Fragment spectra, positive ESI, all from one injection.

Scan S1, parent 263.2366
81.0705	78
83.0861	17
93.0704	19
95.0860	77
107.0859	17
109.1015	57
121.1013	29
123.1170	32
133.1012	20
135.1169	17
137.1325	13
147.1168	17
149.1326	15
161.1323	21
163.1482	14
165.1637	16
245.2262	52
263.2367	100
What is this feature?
Composition C18H31O+; not identified further. (p = 1.00). tR 335 s.
Annotated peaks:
81.0705 = C6H9+
83.0861 = C6H11+
93.0704 = C7H9+
95.0860 = C7H11+
107.0859 = C8H11+
109.1015 = C8H13+
121.1013 = C9H13+
123.1170 = C9H15+
133.1012 = C10H13+
135.1169 = C10H15+
137.1325 = C10H17+
147.1168 = C11H15+
149.1326 = C11H17+
161.1323 = C12H17+
163.1482 = C12H19+
165.1637 = C12H21+ loss of C6H10O
245.2262 = C18H29+ loss of H2O
263.2367 = precursor

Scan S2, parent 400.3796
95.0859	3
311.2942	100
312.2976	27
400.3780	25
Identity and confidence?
Composition C24H50NO3+; not identified further. (p = 0.98). tR 358 s.
Possible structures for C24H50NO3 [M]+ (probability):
2-hydroxyethyl-dimethyl-(2-octadecanoyloxyethyl)azanium, CCCCCCCCCCCCCCCCCC(=O)OCC[N+](C)(C)CCO 0.42
not listed 0.58
Annotated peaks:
311.2942 = C20H39O2+ loss of C4H11NO
400.3780 = precursor

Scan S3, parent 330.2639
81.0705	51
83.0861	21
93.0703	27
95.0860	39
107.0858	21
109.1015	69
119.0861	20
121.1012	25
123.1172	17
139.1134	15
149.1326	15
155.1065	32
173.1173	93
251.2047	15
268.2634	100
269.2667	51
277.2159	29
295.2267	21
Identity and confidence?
Composition C18H36NO4+; not identified further. (p = 1.00). tR 301 s.
Annotated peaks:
81.0705 = C6H9+
83.0861 = C6H11+
93.0703 = C7H9+
95.0860 = C7H11+
107.0858 = C8H11+
109.1015 = C8H13+
119.0861 = C9H11+
121.1012 = C9H13+
123.1172 = C9H15+
149.1326 = C11H17+
155.1065 = C9H15O2+
173.1173 = C9H17O3+
268.2634 = C17H34NO+ loss of CH2O3
277.2159 = C18H29O2+ loss of 2 H2O + NH3
295.2267 = C18H31O3+ loss of H2O + NH3

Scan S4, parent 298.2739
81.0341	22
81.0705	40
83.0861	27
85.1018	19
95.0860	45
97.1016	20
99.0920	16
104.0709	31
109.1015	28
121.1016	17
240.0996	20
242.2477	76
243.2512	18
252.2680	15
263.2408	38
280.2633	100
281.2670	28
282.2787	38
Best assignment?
Composition C18H36NO2+; not identified further. (p = 0.96). tR 302 s.
Annotated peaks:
81.0341 = C5H5O+
81.0705 = C6H9+
83.0861 = C6H11+
85.1018 = C6H13+
95.0860 = C7H11+
97.1016 = C7H13+
104.0709 = C4H10NO2+
109.1015 = C8H13+
121.1016 = C9H13+
242.2477 = C15H32NO+ loss of C3H4O
252.2680 = C17H34N+ loss of CH2O2
280.2633 = C18H34NO+ loss of H2O

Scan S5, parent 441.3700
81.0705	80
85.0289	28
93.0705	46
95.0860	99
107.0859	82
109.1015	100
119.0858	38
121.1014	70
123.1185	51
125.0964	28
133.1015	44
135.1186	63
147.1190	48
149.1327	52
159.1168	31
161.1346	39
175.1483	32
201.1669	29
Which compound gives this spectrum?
Composition C30H49O2+; not identified further. Class: Prenol lipids. (p = 1.00). tR 359 s.
Possible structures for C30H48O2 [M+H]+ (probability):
allobetulone, CC1(C)CCC23CCC4(C)C(CCC5C6(C)CCC(=O)C(C)(C)C6CCC54C)C2C1OC3 0.08
Betulinaldehyde, C=C(C)C1CCC2(C=O)CCC3(C)C(CCC4C5(C)CCC(O)C(C)(C)C5CCC43C)C12 0.04
CC1(C)CCC23CCC4(C)C(CCC5C6(C)C(=O)CCC(C)(C)C6CCC54C)C2C1OC3 0.04
C=C(C=O)C1CCC2(C)CCC3(C)C(CCC4C5(C)CCC(O)C(C)(C)C5CCC43C)C12 0.03
not listed 0.81
Annotated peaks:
81.0705 = C6H9+
85.0289 = C4H5O2+
93.0705 = C7H9+
95.0860 = C7H11+
107.0859 = C8H11+
109.1015 = C8H13+
119.0858 = C9H11+
121.1014 = C9H13+
125.0964 = C8H13O+
133.1015 = C10H13+
149.1327 = C11H17+
159.1168 = C12H15+
175.1483 = C13H19+

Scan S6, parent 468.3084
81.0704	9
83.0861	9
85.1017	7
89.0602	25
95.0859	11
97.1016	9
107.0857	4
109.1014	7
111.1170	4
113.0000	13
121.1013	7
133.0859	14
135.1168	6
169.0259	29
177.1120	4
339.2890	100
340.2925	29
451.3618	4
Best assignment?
C22H47NO7P+; most likely C22H43O7P as [M+NH4]+. No structure assigned. (p = 0.96). tR 336 s.
Possible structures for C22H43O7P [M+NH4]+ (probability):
CCCCCCCCC=CCCCCCCCC(=O)OCC(O)COP(=O)(O)OC 0.49
CCCCCCCCC=CCCCCCCCC(=O)OC(CO)COP(=O)(O)OC 0.07
not listed 0.44
Annotated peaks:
81.0704 = C6H9+
83.0861 = C6H11+
85.1017 = C6H13+
89.0602 = C4H9O2+
95.0859 = C7H11+
97.1016 = C7H13+
109.1014 = C8H13+
113.0000 = CH6O4P+
121.1013 = C9H13+
133.0859 = C6H13O3+
135.1168 = C10H15+
169.0259 = C4H10O5P+
339.2890 = C21H39O3+

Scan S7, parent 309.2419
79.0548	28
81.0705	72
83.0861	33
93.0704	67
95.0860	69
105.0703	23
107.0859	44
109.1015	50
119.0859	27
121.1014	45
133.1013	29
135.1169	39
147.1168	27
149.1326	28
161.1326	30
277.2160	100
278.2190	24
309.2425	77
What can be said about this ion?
Composition C19H33O3+; not identified further. (p = 1.00). tR 320 s.
Annotated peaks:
79.0548 = C6H7+
81.0705 = C6H9+
83.0861 = C6H11+
93.0704 = C7H9+
95.0860 = C7H11+
105.0703 = C8H9+
107.0859 = C8H11+
109.1015 = C8H13+
119.0859 = C9H11+
121.1014 = C9H13+
133.1013 = C10H13+
135.1169 = C10H15+
147.1168 = C11H15+
149.1326 = C11H17+
161.1326 = C12H17+
277.2160 = C18H29O2+ loss of CH4O
309.2425 = precursor

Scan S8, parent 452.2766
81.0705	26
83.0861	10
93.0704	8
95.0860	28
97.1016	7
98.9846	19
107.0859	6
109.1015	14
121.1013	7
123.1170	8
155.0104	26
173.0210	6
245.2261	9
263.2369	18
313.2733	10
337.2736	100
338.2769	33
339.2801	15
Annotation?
Composition C21H43NO7P+; not identified further. (p = 0.99). tR 316 s.
Annotated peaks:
81.0705 = C6H9+
83.0861 = C6H11+
93.0704 = C7H9+
95.0860 = C7H11+
97.1016 = C7H13+
98.9846 = H4O4P+
107.0859 = C8H11+
109.1015 = C8H13+
121.1013 = C9H13+
123.1170 = C9H15+
155.0104 = C3H8O5P+
173.0210 = C3H10O6P+
245.2261 = C18H29+
263.2369 = C18H31O+
313.2733 = C19H37O3+

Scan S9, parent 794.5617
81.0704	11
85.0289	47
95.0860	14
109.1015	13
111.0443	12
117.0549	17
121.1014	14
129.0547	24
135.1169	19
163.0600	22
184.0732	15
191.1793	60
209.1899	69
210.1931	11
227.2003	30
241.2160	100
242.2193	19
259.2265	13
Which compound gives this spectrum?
C41H80NO13+; most likely C41H76O13 as [M+NH4]+. No structure assigned. (p = 0.99). tR 372 s.
Annotated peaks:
81.0704 = C6H9+
85.0289 = C4H5O2+
95.0860 = C7H11+
109.1015 = C8H13+
111.0443 = C6H7O2+
117.0549 = C5H9O3+
121.1014 = C9H13+
129.0547 = C6H9O3+
135.1169 = C10H15+
163.0600 = C6H11O5+
184.0732 = C9H12O4+•
191.1793 = C14H23+
209.1899 = C14H25O+
227.2003 = C14H27O2+
241.2160 = C15H29O2+
259.2265 = C15H31O3+

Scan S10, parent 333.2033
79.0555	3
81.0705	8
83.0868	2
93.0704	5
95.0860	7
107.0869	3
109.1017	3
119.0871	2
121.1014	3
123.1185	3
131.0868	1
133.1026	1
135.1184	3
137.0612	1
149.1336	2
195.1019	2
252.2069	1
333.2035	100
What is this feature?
C18H30NaO4+; most likely C18H30O4 as [M+Na]+. No structure assigned. This ion alone may not settle the call. (p = 0.90). tR 295 s.
Annotated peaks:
81.0705 = C6H9+
93.0704 = C7H9+
95.0860 = C7H11+
109.1017 = C8H13+
121.1014 = C9H13+
131.0868 = C10H11+
149.1336 = C11H17+
195.1019 = C11H15O3+
333.2035 = precursor

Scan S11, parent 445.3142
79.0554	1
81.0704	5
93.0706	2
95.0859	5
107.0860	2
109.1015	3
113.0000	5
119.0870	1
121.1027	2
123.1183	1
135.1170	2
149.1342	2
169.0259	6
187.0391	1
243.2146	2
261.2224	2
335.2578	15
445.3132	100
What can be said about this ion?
C22H46NaO7+; most likely C22H46O7 as [M+Na]+. No structure assigned. This ion alone may not settle the call. (p = 0.93). tR 316 s.
Annotated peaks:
81.0704 = C6H9+
93.0706 = C7H9+
95.0859 = C7H11+
107.0860 = C8H11+
109.1015 = C8H13+
135.1170 = C10H15+
445.3132 = precursor

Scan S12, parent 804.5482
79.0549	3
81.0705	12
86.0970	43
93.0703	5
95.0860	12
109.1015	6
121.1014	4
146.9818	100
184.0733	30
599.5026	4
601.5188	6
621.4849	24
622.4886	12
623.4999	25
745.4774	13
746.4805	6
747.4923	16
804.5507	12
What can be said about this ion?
C44H80NNaO8P+; most likely C44H80NO8P as [M+Na]+. No structure assigned. (p = 0.91). tR 338 s.
Annotated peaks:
81.0705 = C6H9+
86.0970 = C5H12N+
93.0703 = C7H9+
95.0860 = C7H11+
109.1015 = C8H13+
146.9818 = C2H5NaO4P+
745.4774 = C41H71NaO8P+ loss of C3H9N
747.4923 = C41H73NaO8P+ loss of C3H7N
804.5507 = precursor

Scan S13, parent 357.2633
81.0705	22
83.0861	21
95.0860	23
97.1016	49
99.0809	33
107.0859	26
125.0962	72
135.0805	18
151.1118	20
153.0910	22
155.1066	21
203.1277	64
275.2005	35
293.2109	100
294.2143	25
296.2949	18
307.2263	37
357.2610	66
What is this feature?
Unassigned. tR 315 s.

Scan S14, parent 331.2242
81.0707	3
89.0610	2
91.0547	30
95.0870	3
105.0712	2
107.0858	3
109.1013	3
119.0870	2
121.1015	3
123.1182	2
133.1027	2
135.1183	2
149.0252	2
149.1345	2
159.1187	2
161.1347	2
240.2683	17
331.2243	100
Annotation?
Composition C19H32NaO3+; not identified further. This ion alone may not settle the call. (p = 0.98). tR 338 s.
Annotated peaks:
81.0707 = C6H9+
91.0547 = C7H7+
107.0858 = C8H11+
109.1013 = C8H13+
121.1015 = C9H13+
331.2243 = precursor

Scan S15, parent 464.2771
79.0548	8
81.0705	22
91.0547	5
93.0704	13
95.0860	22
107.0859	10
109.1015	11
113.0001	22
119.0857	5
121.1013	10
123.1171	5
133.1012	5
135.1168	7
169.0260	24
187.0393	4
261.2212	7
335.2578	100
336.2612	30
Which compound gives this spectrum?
C22H43NO7P+; most likely C22H39O7P as [M+NH4]+. No structure assigned. (p = 0.98). tR 310 s.
Possible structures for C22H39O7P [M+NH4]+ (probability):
CCC=CCC=CCC=CCCCCCCCC(=O)OCC(O)COP(=O)(O)OC (in silico) 0.16
CCC=CCC=CCC=CCCCCCCCC(=O)OC(CO)COP(=O)(O)OC (in silico) 0.03
not listed 0.81
Annotated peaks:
79.0548 = C6H7+
81.0705 = C6H9+
91.0547 = C7H7+
93.0704 = C7H9+
95.0860 = C7H11+
107.0859 = C8H11+
109.1015 = C8H13+
113.0001 = CH6O4P+
119.0857 = C9H11+
121.1013 = C9H13+
123.1171 = C9H15+
133.1012 = C10H13+
135.1168 = C10H15+
169.0260 = C4H10O5P+
187.0393 = C11H7O3+
261.2212 = C18H29O+
335.2578 = C21H35O3+

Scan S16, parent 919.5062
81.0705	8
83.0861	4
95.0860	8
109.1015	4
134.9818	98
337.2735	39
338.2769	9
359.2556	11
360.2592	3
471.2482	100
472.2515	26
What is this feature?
Composition C44H82NaO14P2+; not identified further. (p = 0.91). tR 318 s.
Annotated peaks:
81.0705 = C6H9+
95.0860 = C7H11+
109.1015 = C8H13+
134.9818 = CH5NaO4P+
359.2556 = C21H36NaO3+
471.2482 = C22H41NaO7P+

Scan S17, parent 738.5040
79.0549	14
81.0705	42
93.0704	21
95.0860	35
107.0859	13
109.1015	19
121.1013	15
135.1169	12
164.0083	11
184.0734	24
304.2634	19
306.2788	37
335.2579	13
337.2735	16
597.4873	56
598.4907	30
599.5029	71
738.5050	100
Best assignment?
Composition C41H73NO8P+; not identified further. (p = 0.99). tR 328 s.
Annotated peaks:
79.0549 = C6H7+
81.0705 = C6H9+
93.0704 = C7H9+
95.0860 = C7H11+
107.0859 = C8H11+
109.1015 = C8H13+
121.1013 = C9H13+
135.1169 = C10H15+
184.0734 = C5H15NO4P+
304.2634 = C20H34NO+
306.2788 = C20H36NO+
335.2579 = C21H35O3+
337.2735 = C21H37O3+
599.5029 = C39H67O4+
738.5050 = precursor

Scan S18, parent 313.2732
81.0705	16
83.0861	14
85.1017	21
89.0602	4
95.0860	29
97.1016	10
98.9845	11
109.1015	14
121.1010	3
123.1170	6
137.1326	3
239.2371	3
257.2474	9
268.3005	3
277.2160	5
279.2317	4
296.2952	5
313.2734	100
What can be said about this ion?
Composition C19H37O3+; not identified further. Possibly formed in the source. (p = 1.00). tR 313 s.
Annotated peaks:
81.0705 = C6H9+
83.0861 = C6H11+
85.1017 = C6H13+
95.0860 = C7H11+
97.1016 = C7H13+
109.1015 = C8H13+
121.1010 = C9H13+
123.1170 = C9H15+
137.1326 = C10H17+
239.2371 = C16H31O+ loss of C3H6O2
257.2474 = C16H33O2+ loss of C3H4O
279.2317 = C18H31O2+ loss of CH6O
313.2734 = precursor

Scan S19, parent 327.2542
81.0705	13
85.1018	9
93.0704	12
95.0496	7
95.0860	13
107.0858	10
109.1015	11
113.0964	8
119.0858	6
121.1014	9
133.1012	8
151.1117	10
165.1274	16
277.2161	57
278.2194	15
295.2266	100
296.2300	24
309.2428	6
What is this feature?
C19H35O4+; most likely C19H34O4 as [M+H]+. No structure assigned. Class: Fatty Acyls. (p = 0.98). tR 319 s.
Possible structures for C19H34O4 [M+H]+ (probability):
methyl 9,12-dioxooctadecanoate, CCCCCCC(=O)CCC(=O)CCCCCCCC(=O)OC 0.22
methyl 8,11-dioxooctadecanoate, CCCCCCCC(=O)CCC(=O)CCCCCCC(=O)OC 0.03
not listed 0.75
Annotated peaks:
81.0705 = C6H9+
85.1018 = C6H13+
93.0704 = C7H9+
95.0496 = C6H7O+
95.0860 = C7H11+
107.0858 = C8H11+
109.1015 = C8H13+
113.0964 = C7H13O+
119.0858 = C9H11+
121.1014 = C9H13+
133.1012 = C10H13+
151.1117 = C10H15O+
165.1274 = C11H17O+
277.2161 = C18H29O2+ loss of CH6O2
295.2266 = C18H31O3+ loss of CH4O
309.2428 = C19H33O3+ loss of H2O

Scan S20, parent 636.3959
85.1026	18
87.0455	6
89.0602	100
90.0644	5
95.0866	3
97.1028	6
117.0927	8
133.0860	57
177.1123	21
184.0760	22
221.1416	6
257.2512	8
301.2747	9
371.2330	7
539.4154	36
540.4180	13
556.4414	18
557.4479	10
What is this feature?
Composition C28H62NO12S+; not identified further. (p = 0.95). tR 323 s.
Annotated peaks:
89.0602 = C4H9O2+
133.0860 = C6H13O3+
177.1123 = C8H17O4+
184.0760 = C12H10NO+
301.2747 = C18H37O3+
539.4154 = C28H59O9+ loss of H3NO3S

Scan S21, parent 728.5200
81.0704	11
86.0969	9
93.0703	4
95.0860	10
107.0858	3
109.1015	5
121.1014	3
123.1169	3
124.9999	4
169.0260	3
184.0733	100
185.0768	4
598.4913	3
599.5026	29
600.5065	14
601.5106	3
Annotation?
Fragments are those of a phosphatidylcholine. Mass fits PC 32:3, C40H74NO8P, as [M+H]+. tR 342 s.
Annotated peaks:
81.0704 = C6H9+
86.0969 = C5H12N+
95.0860 = C7H11+
109.1015 = C8H13+
124.9999 = C2H6O4P+
184.0733 = C5H15NO4P+
599.5026 = C39H67O4+

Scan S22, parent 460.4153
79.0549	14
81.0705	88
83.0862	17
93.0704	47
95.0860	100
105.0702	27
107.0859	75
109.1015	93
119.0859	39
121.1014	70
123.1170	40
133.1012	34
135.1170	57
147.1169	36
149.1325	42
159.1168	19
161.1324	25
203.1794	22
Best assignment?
C30H54NO2+; most likely C30H50O2 as [M+NH4]+. No structure assigned. (p = 0.95). tR 376 s.
Possible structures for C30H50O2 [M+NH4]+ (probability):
diepoxysqualene, CC(=CCCC=C(C)CCC=C(C)CCC1OC1(C)C)CCC=C(C)CCC1OC1(C)C 0.20
CC(=CCCC=C(C)CCC1OC1(C)C)CCC=C(C)CCC=C(C)CCC1OC1(C)C 0.03
not listed 0.77
Annotated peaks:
79.0549 = C6H7+
81.0705 = C6H9+
83.0862 = C6H11+
93.0704 = C7H9+
95.0860 = C7H11+
105.0702 = C8H9+
107.0859 = C8H11+
109.1015 = C8H13+
119.0859 = C9H11+
121.1014 = C9H13+
123.1170 = C9H15+
133.1012 = C10H13+
135.1170 = C10H15+
147.1169 = C11H15+
149.1325 = C11H17+
159.1168 = C12H15+
161.1324 = C12H17+
203.1794 = C15H23+

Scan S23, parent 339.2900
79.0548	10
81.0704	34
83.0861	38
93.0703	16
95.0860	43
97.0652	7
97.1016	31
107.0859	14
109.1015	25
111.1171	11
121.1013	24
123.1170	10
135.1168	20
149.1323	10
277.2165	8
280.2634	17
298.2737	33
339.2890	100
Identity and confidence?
Composition C21H39O3+; not identified further. (p = 1.00). tR 334 s.
Annotated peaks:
79.0548 = C6H7+
81.0704 = C6H9+
83.0861 = C6H11+
93.0703 = C7H9+
95.0860 = C7H11+
97.0652 = C6H9O+
97.1016 = C7H13+
107.0859 = C8H11+
109.1015 = C8H13+
111.1171 = C8H15+
121.1013 = C9H13+
123.1170 = C9H15+
135.1168 = C10H15+
149.1323 = C11H17+
277.2165 = C18H29O2+ loss of C3H10O
339.2890 = precursor

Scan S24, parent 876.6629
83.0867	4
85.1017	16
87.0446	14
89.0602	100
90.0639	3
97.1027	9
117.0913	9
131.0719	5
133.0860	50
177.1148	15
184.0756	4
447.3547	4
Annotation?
C44H94NO15+; most likely C44H90O15 as [M+NH4]+. No structure assigned. Class: Organooxygen compounds. (p = 0.96). tR 357 s.
Possible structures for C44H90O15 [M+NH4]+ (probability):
CCCCCCCCCCCCCCCCOCCOCCOCCOCCOCCOCCOCCOCCOCCOCCOCCOCCOCCOCCO 0.43
not listed 0.57
Annotated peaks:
85.1017 = C6H13+
87.0446 = C4H7O2+
89.0602 = C4H9O2+
117.0913 = C6H13O2+
133.0860 = C6H13O3+
177.1148 = C11H15NO+•

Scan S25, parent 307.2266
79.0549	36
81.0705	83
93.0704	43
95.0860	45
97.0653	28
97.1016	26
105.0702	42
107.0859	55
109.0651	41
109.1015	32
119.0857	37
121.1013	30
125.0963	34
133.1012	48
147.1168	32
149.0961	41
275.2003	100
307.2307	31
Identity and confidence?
Composition C19H31O3+; not identified further. (p = 1.00). tR 332 s.
Annotated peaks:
79.0549 = C6H7+
81.0705 = C6H9+
93.0704 = C7H9+
95.0860 = C7H11+
97.0653 = C6H9O+
97.1016 = C7H13+
105.0702 = C8H9+
107.0859 = C8H11+
109.0651 = C7H9O+
109.1015 = C8H13+
119.0857 = C9H11+
121.1013 = C9H13+
125.0963 = C8H13O+
133.1012 = C10H13+
147.1168 = C11H15+
149.0961 = C10H13O+
275.2003 = C18H27O2+ loss of CH4O
307.2307 = precursor

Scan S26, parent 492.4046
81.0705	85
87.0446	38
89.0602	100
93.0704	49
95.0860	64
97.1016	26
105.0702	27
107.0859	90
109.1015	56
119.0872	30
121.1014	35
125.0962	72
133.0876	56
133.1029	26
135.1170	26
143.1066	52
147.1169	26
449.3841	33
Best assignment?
C30H54NO4+; most likely C30H50O4 as [M+NH4]+. No structure assigned. (p = 0.98). tR 353 s.
Possible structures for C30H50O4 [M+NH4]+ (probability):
eichlerianic acid, C=C(C)C1CCC2(C)C(CCC3C(C4(C)CCC(C(C)(C)O)O4)CCC32C)C1(C)CCC(=O)O 0.25
(3alphaOH,20S,24S)-3,19:20,24-Diepoxydammarane-3,25-diol, CC(C)(O)C1CCC(C)(C2CCC3(C)C2CCC2C45CCC(O)(OC4)C(C)(C)C5CCC23C)O1 0.04
not listed 0.71
Annotated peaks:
81.0705 = C6H9+
87.0446 = C4H7O2+
93.0704 = C7H9+
95.0860 = C7H11+
97.1016 = C7H13+
105.0702 = C8H9+
107.0859 = C8H11+
109.1015 = C8H13+
121.1014 = C9H13+
125.0962 = C8H13O+
135.1170 = C10H15+
143.1066 = C8H15O2+
147.1169 = C11H15+

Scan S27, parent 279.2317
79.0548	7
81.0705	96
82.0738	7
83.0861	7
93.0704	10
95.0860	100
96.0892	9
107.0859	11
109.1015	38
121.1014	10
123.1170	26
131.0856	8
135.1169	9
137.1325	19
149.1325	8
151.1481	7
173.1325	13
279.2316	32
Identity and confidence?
FA 18:3, C18H30O2, [M+H]+ (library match). Double-bond position and branching are not determined. tR 315 s.
Annotated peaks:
79.0548 = C6H7+
81.0705 = C6H9+
83.0861 = C6H11+
93.0704 = C7H9+
95.0860 = C7H11+
107.0859 = C8H11+
109.1015 = C8H13+
121.1014 = C9H13+
123.1170 = C9H15+
131.0856 = C10H11+
135.1169 = C10H15+
137.1325 = C10H17+
149.1325 = C11H17+
151.1481 = C11H19+
279.2316 = precursor

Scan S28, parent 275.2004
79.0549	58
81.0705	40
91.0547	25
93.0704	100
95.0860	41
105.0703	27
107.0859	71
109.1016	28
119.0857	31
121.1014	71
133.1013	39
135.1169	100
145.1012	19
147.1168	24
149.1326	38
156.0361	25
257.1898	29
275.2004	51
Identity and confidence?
Composition C18H27O2+; not identified further. (p = 1.00). tR 306 s.
Annotated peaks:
79.0549 = C6H7+
81.0705 = C6H9+
91.0547 = C7H7+
93.0704 = C7H9+
95.0860 = C7H11+
105.0703 = C8H9+
107.0859 = C8H11+
109.1016 = C8H13+
119.0857 = C9H11+
121.1014 = C9H13+
133.1013 = C10H13+
135.1169 = C10H15+
145.1012 = C11H13+
147.1168 = C11H15+
149.1326 = C11H17+
257.1898 = C18H25O+ loss of H2O
275.2004 = precursor

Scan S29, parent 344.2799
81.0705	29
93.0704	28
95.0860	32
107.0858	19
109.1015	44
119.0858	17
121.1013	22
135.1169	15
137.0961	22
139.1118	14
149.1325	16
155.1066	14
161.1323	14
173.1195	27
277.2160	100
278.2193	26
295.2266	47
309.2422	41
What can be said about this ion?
Composition C19H38NO4+; not identified further. Class: Fatty Acyls. (p = 1.00). tR 321 s.
Annotated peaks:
81.0705 = C6H9+
93.0704 = C7H9+
95.0860 = C7H11+
107.0858 = C8H11+
109.1015 = C8H13+
119.0858 = C9H11+
121.1013 = C9H13+
135.1169 = C10H15+
137.0961 = C9H13O+
139.1118 = C9H15O+
149.1325 = C11H17+
155.1066 = C9H15O2+
161.1323 = C12H17+
173.1195 = C12H15N+•
277.2160 = C18H29O2+ loss of CH9NO2
295.2266 = C18H31O3+ loss of CH7NO
309.2422 = C19H33O3+ loss of H2O + NH3

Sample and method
Sample origin: Zea mays
Instrument: Q-Exactive
Study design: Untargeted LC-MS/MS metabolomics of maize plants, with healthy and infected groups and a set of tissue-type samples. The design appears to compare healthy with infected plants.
Sample: method: Q-Exactive LC-MS/MS; health: infected
Study: 3D-Maize I
Tags: Maize, Metabolomics, LC-MS/MS
Accession: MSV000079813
